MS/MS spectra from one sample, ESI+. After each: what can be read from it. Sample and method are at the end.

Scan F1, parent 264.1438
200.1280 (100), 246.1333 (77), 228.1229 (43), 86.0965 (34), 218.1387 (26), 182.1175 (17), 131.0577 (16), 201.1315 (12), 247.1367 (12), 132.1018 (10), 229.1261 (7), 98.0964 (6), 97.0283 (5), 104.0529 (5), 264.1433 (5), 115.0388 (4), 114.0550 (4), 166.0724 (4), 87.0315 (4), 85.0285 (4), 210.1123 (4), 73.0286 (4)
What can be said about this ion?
Level 3: related to the [M+H]+ ion of a known compound, CC(C)(C)C(N)C(=O)OCC(=O)C(O)C(O)C(O)CO, with -CH2O (-30.0106 Da). (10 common, 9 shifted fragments) So [M+H]+ of C11H21NO6. Treat the relationship as a lead only. RT 23 s.
Annotated peaks: 264.1433: C11H22NO6+ (precursor); 246.1333: C11H20NO5+ (loss of H2O); 228.1229: C11H18NO4+ (loss of 2 H2O); 218.1387: C10H20NO4+ (loss of CH2O2); 210.1123: C11H16NO3+ (loss of 3 H2O); 200.1280: C10H18NO3+ (loss of CH2O2 + H2O); 182.1175: C10H16NO2+ (loss of CH6O4); 132.1018: C6H14NO2+; 98.0964: C6H12N+; 97.0283: C5H5O2+; 86.0965: C5H12N+; 85.0285: C4H5O2+

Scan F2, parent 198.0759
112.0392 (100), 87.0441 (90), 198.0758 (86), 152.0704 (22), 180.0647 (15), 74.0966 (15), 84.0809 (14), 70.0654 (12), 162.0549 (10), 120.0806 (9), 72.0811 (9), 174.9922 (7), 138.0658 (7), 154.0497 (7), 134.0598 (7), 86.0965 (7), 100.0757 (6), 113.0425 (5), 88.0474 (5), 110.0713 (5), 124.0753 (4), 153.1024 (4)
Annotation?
Likely formula C9H11NO4 ([M+H]+, ion C9H12NO4+). Confidence 0.81. RT 24 s.
Annotated peaks: 198.0758: C9H12NO4+ (precursor); 180.0647: C9H10NO3+ (loss of H2O); 162.0549: C9H8NO2+ (loss of 2 H2O); 154.0497: C7H8NO3+ (loss of C2H4O); 152.0704: C8H10NO2+ (loss of CH2O2); 134.0598: C8H8NO+ (loss of CH2O2 + H2O); 124.0753: C7H10NO+ (loss of C2H2O3); 120.0806: C8H10N+ (loss of CH2O4); 112.0392: C5H6NO2+ (loss of C4H6O2); 100.0757: C5H10NO+ (loss of C4H2O3); 87.0441: C4H7O2+; 84.0809: C5H10N+; 70.0654: C4H8N+

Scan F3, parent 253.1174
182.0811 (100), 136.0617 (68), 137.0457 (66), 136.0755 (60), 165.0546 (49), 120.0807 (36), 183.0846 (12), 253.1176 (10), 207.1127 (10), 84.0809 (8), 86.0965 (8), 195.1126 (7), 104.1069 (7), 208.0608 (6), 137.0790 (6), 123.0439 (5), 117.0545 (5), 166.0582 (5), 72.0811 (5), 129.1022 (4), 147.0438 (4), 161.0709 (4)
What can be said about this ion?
Likely formula C12H16N2O4 ([M+H]+, ion C12H17N2O4+). Confidence 0.92. RT 27 s.
Annotated peaks: 253.1176: C12H17N2O4+ (precursor); 208.0608: C10H10NO4+ (loss of C2H7N); 207.1127: C11H15N2O2+ (loss of CH2O2); 195.1126: C10H15N2O2+ (loss of C2H2O2); 182.0811: C9H12NO3+ (loss of C3H5NO); 165.0546: C9H9O3+ (loss of C3H8N2O); 147.0438: C9H7O2+; 136.0755: C8H10NO+; 129.1022: C6H13N2O+; 123.0439: C7H7O2+; 120.0807: C8H10N+; 117.0545: C5H9O3+; 86.0965: C5H12N+; 84.0809: C5H10N+; 72.0811: C4H10N+
Ranked candidates for C12H16N2O4 [M+H]+: CC(N)C(=O)NC(Cc1ccc(O)cc1)C(=O)O 0.40; CNCC(=O)NC(Cc1ccc(O)cc1)C(=O)O 0.04; H-Beta-Ala-Tyr-OH, NCCC(=O)NC(Cc1ccc(O)cc1)C(=O)O 0.03; other 0.53

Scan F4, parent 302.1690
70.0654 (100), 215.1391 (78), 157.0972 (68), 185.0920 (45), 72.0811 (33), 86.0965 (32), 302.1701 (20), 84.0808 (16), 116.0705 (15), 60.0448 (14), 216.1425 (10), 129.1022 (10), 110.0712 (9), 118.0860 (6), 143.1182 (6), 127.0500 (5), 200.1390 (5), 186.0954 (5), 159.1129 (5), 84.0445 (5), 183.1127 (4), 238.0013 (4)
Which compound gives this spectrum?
Likely formula C13H23N3O5 ([M+H]+, ion C13H24N3O5+). Confidence 0.96. RT 32 s.
Annotated peaks: 302.1701: C13H24N3O5+ (precursor); 215.1391: C10H19N2O3+ (loss of C3H5NO2); 200.1390: C9H18N3O2+; 185.0920: C8H13N2O3+; 183.1127: C9H15N2O2+; 159.1129: C7H15N2O2+; 157.0972: C7H13N2O2+; 143.1182: C7H15N2O+; 129.1022: C6H13N2O+; 127.0500: C5H7N2O2+; 118.0860: C5H12NO2+; 116.0705: C5H10NO2+; 110.0712: C5H8N3+; 86.0965: C5H12N+; 84.0808: C5H10N+; 84.0445: C4H6NO+; 72.0811: C4H10N+; 70.0654: C4H8N+; 60.0448: C2H6NO+
Ranked candidates for C13H23N3O5 [M+H]+: Ser-Pro-Val, CC(C)C(NC(=O)C1CCCN1C(=O)C(N)CO)C(=O)O 0.09; Pro-Ser-Val, CC(C)C(NC(=O)C(CO)NC(=O)C1CCCN1)C(=O)O 0.05; other 0.86

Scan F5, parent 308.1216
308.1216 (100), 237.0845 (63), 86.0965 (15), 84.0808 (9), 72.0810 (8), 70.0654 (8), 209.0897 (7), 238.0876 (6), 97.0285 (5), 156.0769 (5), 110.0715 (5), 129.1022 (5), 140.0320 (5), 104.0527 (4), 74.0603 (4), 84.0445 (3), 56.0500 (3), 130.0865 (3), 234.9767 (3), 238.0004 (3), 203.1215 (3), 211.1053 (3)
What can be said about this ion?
Likely formula C12H19N3O5 ([M+Na]+, ion C12H19N3NaO5+). Confidence 0.97. RT 32 s.
Annotated peaks: 308.1216: C12H19N3NaO5+ (precursor); 237.0845: C9H14N2NaO4+ (loss of C3H5NO); 209.0897: C8H14N2NaO3+ (loss of C4H5NO2); 156.0769: C6H10N3O2+; 140.0320: C4H7NNaO3+; 130.0865: C6H12NO2+; 129.1022: C6H13N2O+; 110.0715: C5H8N3+; 97.0285: C5H5O2+; 86.0965: C5H12N+; 84.0808: C5H10N+; 84.0445: C4H6NO+; 74.0603: C3H8NO+; 72.0810: C4H10N+; 70.0654: C4H8N+; 56.0500: C3H6N+

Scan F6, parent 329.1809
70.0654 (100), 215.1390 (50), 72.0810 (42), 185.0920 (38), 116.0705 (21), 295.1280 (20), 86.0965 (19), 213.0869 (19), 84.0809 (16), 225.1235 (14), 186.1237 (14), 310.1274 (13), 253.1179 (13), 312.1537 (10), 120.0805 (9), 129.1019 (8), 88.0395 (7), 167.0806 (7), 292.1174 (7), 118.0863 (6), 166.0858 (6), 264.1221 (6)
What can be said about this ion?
Likely formula C14H24N4O5 ([M+H]+, ion C14H25N4O5+). Confidence 0.99. RT 33 s.
Annotated peaks: 312.1537: C14H22N3O5+ (loss of NH3); 253.1179: C12H17N2O4+ (loss of C2H8N2O); 225.1235: C11H17N2O3+; 215.1390: C10H19N2O3+; 213.0869: C9H13N2O4+; 186.1237: C8H16N3O2+; 185.0920: C8H13N2O3+; 167.0806: C8H11N2O2+; 166.0858: C9H12NO2+; 129.1019: C6H13N2O+; 120.0805: C8H10N+; 118.0863: C5H12NO2+; 116.0705: C5H10NO2+; 88.0395: C3H6NO2+; 86.0965: C5H12N+; 84.0809: C5H10N+; 72.0810: C4H10N+; 70.0654: C4H8N+
Ranked candidates for C14H24N4O5 [M+H]+: Asn-Pro-Val, CC(C)C(NC(=O)C1CCCN1C(=O)C(N)CC(N)=O)C(=O)O 0.14; other 0.86

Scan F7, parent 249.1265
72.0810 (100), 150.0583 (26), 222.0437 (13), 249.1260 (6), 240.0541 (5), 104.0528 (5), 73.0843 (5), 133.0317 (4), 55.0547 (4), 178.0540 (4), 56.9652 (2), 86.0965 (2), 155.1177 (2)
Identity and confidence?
Level 2: C10H20N2O3S | [M+H]+ | CSCCC(NC(=O)C(N)C(C)C)C(=O)O. Class: Organic acids and derivatives / Carboxylic acids and derivatives. RT 34 s.
Annotated peaks: 249.1260: C10H21N2O3S+ (precursor); 155.1177: C8H15N2O+ (loss of C2H6O2S); 150.0583: C5H12NO2S+ (loss of C5H9NO); 133.0317: C5H9O2S+; 104.0528: C4H10NS+; 86.0965: C5H12N+; 72.0810: C4H10N+ valine immonium; 55.0547: C4H7+

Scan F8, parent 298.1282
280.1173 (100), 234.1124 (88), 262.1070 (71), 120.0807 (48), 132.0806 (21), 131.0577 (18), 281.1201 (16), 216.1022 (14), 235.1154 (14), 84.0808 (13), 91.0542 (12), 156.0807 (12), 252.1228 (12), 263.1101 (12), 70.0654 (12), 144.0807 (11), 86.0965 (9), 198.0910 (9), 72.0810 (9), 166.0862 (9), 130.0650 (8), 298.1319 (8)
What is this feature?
Likely formula C14H19NO6 ([M+H]+, ion C14H20NO6+). Likely class: Carboxylic acids and derivatives. Confidence 0.96. RT 34 s.
Annotated peaks: 298.1319: C14H20NO6+ (precursor); 280.1173: C14H18NO5+ (loss of H2O); 262.1070: C14H16NO4+ (loss of 2 H2O); 252.1228: C13H18NO4+ (loss of CH2O2); 234.1124: C13H16NO3+ (loss of CH2O2 + H2O); 216.1022: C13H14NO2+ (loss of CH6O4); 198.0910: C13H12NO+; 166.0862: C9H12NO2+; 156.0807: C11H10N+; 144.0807: C10H10N+; 132.0806: C9H10N+; 130.0650: C9H8N+; 120.0807: C8H10N+; 91.0542: C7H7+; 86.0965: C5H12N+; 84.0808: C5H10N+; 72.0810: C4H10N+; 70.0654: C4H8N+
Ranked candidates for C14H19NO6 [M+H]+: O=C(O)C(Cc1ccccc1)NCC1(O)OCC(O)C1O 0.24; O=C(O)C(Cc1ccccc1)NCC(=O)C(O)C(O)CO 0.19; other 0.57

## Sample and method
Organism: Mus musculus
Acquired on: Q Exactive
Strain: C57BL/6N
Material: feces
Method: C18 UHPLC, Q Exactive, positive mode
Title: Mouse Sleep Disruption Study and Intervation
Tags: Sleep Disruption
